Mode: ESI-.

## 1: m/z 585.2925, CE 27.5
(57.0346,66) = C3H5O-
(59.0138,306) = C2H3O2-
(61.9884,31)
(71.0138,284) = C3H3O2-
(73.0294,77) = C3H5O2-
(83.0139,31)
(85.0295,108) = C4H5O2-
(89.0244,149) = C3H5O3-
(99.0090,34)
(99.0452,93) = C5H7O2-
(101.0244,293) = C4H5O3-
(111.0086,33)
(113.0244,138) = C5H5O3-
(125.0241,80) = C6H5O3-
(131.0350,79) = C5H7O4-
(143.0343,33)
(161.0456,56) = C6H9O5-
(393.2275,34)
(525.2709,999) = C27H41O10-
Assignment: Ion formula C29H45O12-; adduct and structure open. Estimated probability 0.94.

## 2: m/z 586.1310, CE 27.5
(78.9590,187) = O3P-
(96.9601,33)
(96.9695,46) = H2O4P-
(111.0200,999) = C4H3N2O2-
(130.0874,57) = C6H12NO2-
(134.0473,166) = C5H4N5-
(244.1301,91)
(346.0552,32)
(586.1315,686) = C20H25N7O12P- precursor
Assignment: C20H25N7O12P-; most likely C20H26N7O12P as [M-H]-. No structure assigned. Estimated probability 0.91.

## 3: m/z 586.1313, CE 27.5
(78.9590,361) = O3P-
(96.9599,97)
(96.9694,79) = H2O4P-
(111.0200,245) = C4H3N2O2-
(134.0472,999) = C5H4N5-
(225.0171,117) = C6H10O7P-
(244.1299,48)
(586.1314,789) = C20H25N7O12P- precursor
Assignment: C20H25N7O12P-; most likely C20H26N7O12P as [M-H]-. No structure assigned. Estimated probability 0.91.

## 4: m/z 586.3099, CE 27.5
(73.0406,15)
(87.0562,20)
(102.0560,159) = C4H8NO2-
(115.0514,144) = C4H7N2O2-
(126.0667,16)
(128.0353,608) = C5H6NO3-
(129.1046,17)
(130.0875,161) = C6H12NO2-
(137.0250,16)
(140.0723,24)
(144.0774,21)
(146.0459,248) = C5H8NO4-
(149.9981,13)
(164.0309,15)
(168.0778,170) = C7H10N3O2-
(180.1015,16)
(186.0880,83) = C7H12N3O3-
(215.1409,20)
(225.1601,22)
(252.2071,15)
(268.0195,16)
(270.2182,30) = C14H28N3O2-
(314.2112,29)
(370.1818,17)
(399.2607,65)
(413.2400,120)
(457.2646,25)
(542.2862,118)
(565.0049,18)
(580.2324,15)
(586.3099,999) = C26H44N5O10- precursor
Assignment: C26H44N5O10-; most likely C26H45N5O10 as [M-H]-. No structure assigned. Likely class: Carboxylic acids and derivatives. Estimated probability 0.97.

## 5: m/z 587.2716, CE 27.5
(57.0345,999) = C3H5O-
(59.0138,789) = C2H3O2-
(71.0138,22)
(81.0345,22)
(99.0451,959) = C5H7O2-
(101.0243,204) = C4H5O3-
(125.0243,404) = C6H5O3-
(143.0347,31)
(214.1452,45)
(291.1979,22)
(441.2466,21)
(543.2809,103) = C27H43O11-
Assignment: Ion formula C28H43O13-; adduct and structure open. Estimated probability 0.98.

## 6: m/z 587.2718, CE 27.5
(57.0345,999) = C3H5O-
(59.0138,786) = C2H3O2-
(61.9884,35)
(71.0138,33)
(99.0452,948) = C5H7O2-
(101.0242,212) = C4H5O3-
(125.0244,366) = C6H5O3-
(143.0352,35)
(197.1178,25)
(214.1452,121)
(215.1283,26)
(543.2828,83) = C27H43O11-
(571.3864,24)
Assignment: Ion formula C28H43O13-; adduct and structure open. Estimated probability 0.98.

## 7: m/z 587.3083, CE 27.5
(57.0345,135) = C3H5O-
(59.0138,165) = C2H3O2-
(97.0655,18)
(99.0451,126) = C5H7O2-
(101.0245,58) = C4H5O3-
(111.0815,305) = C7H11O-
(121.1020,19)
(125.0241,66) = C6H5O3-
(125.0971,597) = C8H13O-
(169.0867,16)
(173.0819,438) = C8H13O4-
(185.1183,51) = C10H17O3-
(187.0976,728) = C9H15O4-
(247.1184,91) = C11H19O6-
(261.1343,115) = C12H21O6-
(291.1967,313) = C18H27O3-
(417.2153,57)
(527.2866,133) = C27H43O10-
(587.3075,999) = C29H47O12- precursor
Assignment: Ion formula C29H47O12-; adduct and structure open. Likely class: Glycerolipids. Estimated probability 0.99.

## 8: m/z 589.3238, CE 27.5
(59.0138,75) = C2H3O2-
(71.0138,21)
(89.0244,29)
(101.0245,28)
(113.0972,107) = C7H13O-
(161.0452,21)
(179.1076,28)
(195.1393,22)
(249.2229,28)
(253.0931,93) = C9H17O8-
(293.2127,999) = C18H29O3-
(529.3024,299) = C27H45O10-
Assignment: Ion formula C29H49O12-; adduct and structure open. Likely class: Fatty Acyls. Estimated probability 0.97.

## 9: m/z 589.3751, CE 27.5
(59.0138,999) = C2H3O2-
(529.3564,20)
Assignment: Ion formula C34H53O8-; adduct and structure open. Estimated probability 0.97.

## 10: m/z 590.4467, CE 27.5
(79.9573,30)
(80.9651,52) = HO3S-
(211.2066,8) = C14H27O-
(257.2131,14) = C15H29O3-
(317.2160,14) = C17H33O3S-
(333.2110,92) = C17H33O4S-
(350.2375,139) = C17H36NO4S-
(378.2309,31)
(417.7856,7)
(590.4464,999) = C32H64NO6S- precursor
Assignment: C32H64NO6S-; most likely C32H65NO6S as [M-H]-. No structure assigned. Likely class: Fatty Acyls. Estimated probability 0.98.
Chance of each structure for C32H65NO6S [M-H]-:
  CC(C)CCCCCCCCCCCC(O)C(CS(=O)(=O)O)NC(=O)C(O)CCCCCCCCCCC(C)C (0.44)
  CCCCCCCCCCCCCCC(O)C(CS(=O)(=O)O)NC(=O)C(O)CCCCCCCCCCCCC (0.23)
  other (0.33)

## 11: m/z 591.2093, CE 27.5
(136.0166,196) = C7H4O3-•
(151.0400,605) = C8H7O3-
(166.0268,184) = C8H6O4-•
(181.0507,418) = C9H9O4-
(357.0991,150) = C19H17O7-
(369.1346,23)
(372.1223,129) = C20H20O7-•
(387.1454,999) = C21H23O7-
Assignment: C29H35O13-; most likely C29H36O13 as [M-H]-. No structure assigned. Likely class: Lignan glycosides. Estimated probability 0.98.

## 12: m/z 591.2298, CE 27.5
(59.0138,466) = C2H3O2-
(71.0138,276) = C3H3O2-
(72.9929,18)
(73.0293,31) = C3H5O2-
(75.8778,15)
(81.0711,17)
(83.0503,19) = C5H7O-
(85.0295,36) = C4H5O2-
(89.0243,334) = C3H5O3-
(99.0450,101) = C5H7O2-
(101.0244,216) = C4H5O3-
(113.0244,168) = C5H5O3-
(119.0347,89) = C4H7O4-
(131.0457,20)
(161.0457,26) = C6H9O5-
(161.1334,220) = C12H17-
(161.9991,18)
(175.1108,18)
(179.0564,36) = C6H11O6-
(183.1385,15)
(185.0977,16)
(185.1334,100) = C14H17-
(187.1128,352) = C13H15O-
(205.1235,280) = C13H17O2-
(229.1240,126) = C15H17O2-
(247.1349,30) = C15H19O3-
(249.1133,146) = C14H17O4-
(291.1242,27) = C16H19O5-
(351.1441,26)
(411.1653,157) = C20H27O9-
(429.1776,346) = C20H29O10-
(471.1885,20) = C22H31O11-
(501.1975,92) = C23H33O12-
(517.7697,17)
(531.2075,327) = C24H35O13-
(591.2305,999) = C26H39O15- precursor
Assignment: Ion formula C26H39O15-; adduct and structure open. Estimated probability 0.99.

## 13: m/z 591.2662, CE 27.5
(59.0138,999) = C2H3O2-
(71.0137,513) = C3H3O2-
(73.0294,132) = C3H5O2-
(83.0139,42) = C4H3O2-
(85.0295,159) = C4H5O2-
(87.0086,20)
(89.0244,514) = C3H5O3-
(95.0137,81) = C5H3O2-
(101.0244,316) = C4H5O3-
(113.0244,397) = C5H5O3-
(119.0349,154) = C4H7O4-
(161.0456,75) = C6H9O5-
(179.0571,38)
(531.2456,923) = C25H39O12-
(549.2561,468) = C25H41O13-
(591.2675,561) = C27H43O14- precursor
Assignment: Ion formula C27H43O14-; adduct and structure open. Estimated probability 1.00.

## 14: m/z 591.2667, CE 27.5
(59.0138,999) = C2H3O2-
(71.0138,555) = C3H3O2-
(73.0293,97) = C3H5O2-
(83.0139,40) = C4H3O2-
(85.0295,169) = C4H5O2-
(87.0087,20)
(89.0244,497) = C3H5O3-
(95.0137,80) = C5H3O2-
(101.0244,383) = C4H5O3-
(113.0245,385) = C5H5O3-
(119.0351,172) = C4H7O4-
(143.0356,20)
(161.0457,64) = C6H9O5-
(179.0565,39)
(531.2457,860) = C25H39O12-
(549.2565,505) = C25H41O13-
(591.2688,545) = C27H43O14- precursor
Assignment: Ion formula C27H43O14-; adduct and structure open. Estimated probability 1.00.

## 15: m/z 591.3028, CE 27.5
(57.0345,999) = C3H5O-
(59.0138,776) = C2H3O2-
(99.0451,969) = C5H7O2-
(101.0243,228) = C4H5O3-
(125.0242,378) = C6H5O3-
(143.0354,20)
(403.2699,27)
(528.2885,33)
(547.3107,104)
Assignment: Ion formula C28H47O13-; adduct and structure open. Estimated probability 0.98.

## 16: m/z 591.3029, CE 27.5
(57.0345,969) = C3H5O-
(59.0138,937) = C2H3O2-
(99.0451,999) = C5H7O2-
(101.0244,215) = C4H5O3-
(125.0242,390) = C6H5O3-
(547.3123,120) = C27H47O11-
Assignment: Ion formula C28H47O13-; adduct and structure open. Estimated probability 0.98.

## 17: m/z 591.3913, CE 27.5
(59.0138,999) = C2H3O2-
(85.0658,20)
(171.1024,101) = C9H15O3-
(197.0466,20)
(242.0149,20)
(242.8249,21)
(253.0927,44) = C9H17O8-
(277.2167,129)
(295.2283,254) = C18H31O3-
(301.3294,21)
(531.3798,142)
Assignment: Ion formula C34H55O8-; adduct and structure open. Estimated probability 0.95.

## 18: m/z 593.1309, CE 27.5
(121.0295,999) = C7H5O2-
(165.0193,30)
(209.0457,255) = C10H9O5-
(225.0553,26)
(313.0715,23)
(417.0985,20)
(549.1041,47) = C28H21O12-
(593.1309,376) = C30H25O13- precursor
Assignment: C30H25O13-; most likely C30H26O13 as [M-H]-. No structure assigned. Estimated probability 0.93.
Chance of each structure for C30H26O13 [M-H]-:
  O=C(O)c1ccc(C(=O)OCCOC(=O)c2ccc(C(=O)OCCOC(=O)c3ccc(C(=O)OCCO)cc3)cc2)cc1 (0.29)
  other (0.71)

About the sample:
Study organism: Astragalus membranaceus
Acquired on: Q Exactive
Data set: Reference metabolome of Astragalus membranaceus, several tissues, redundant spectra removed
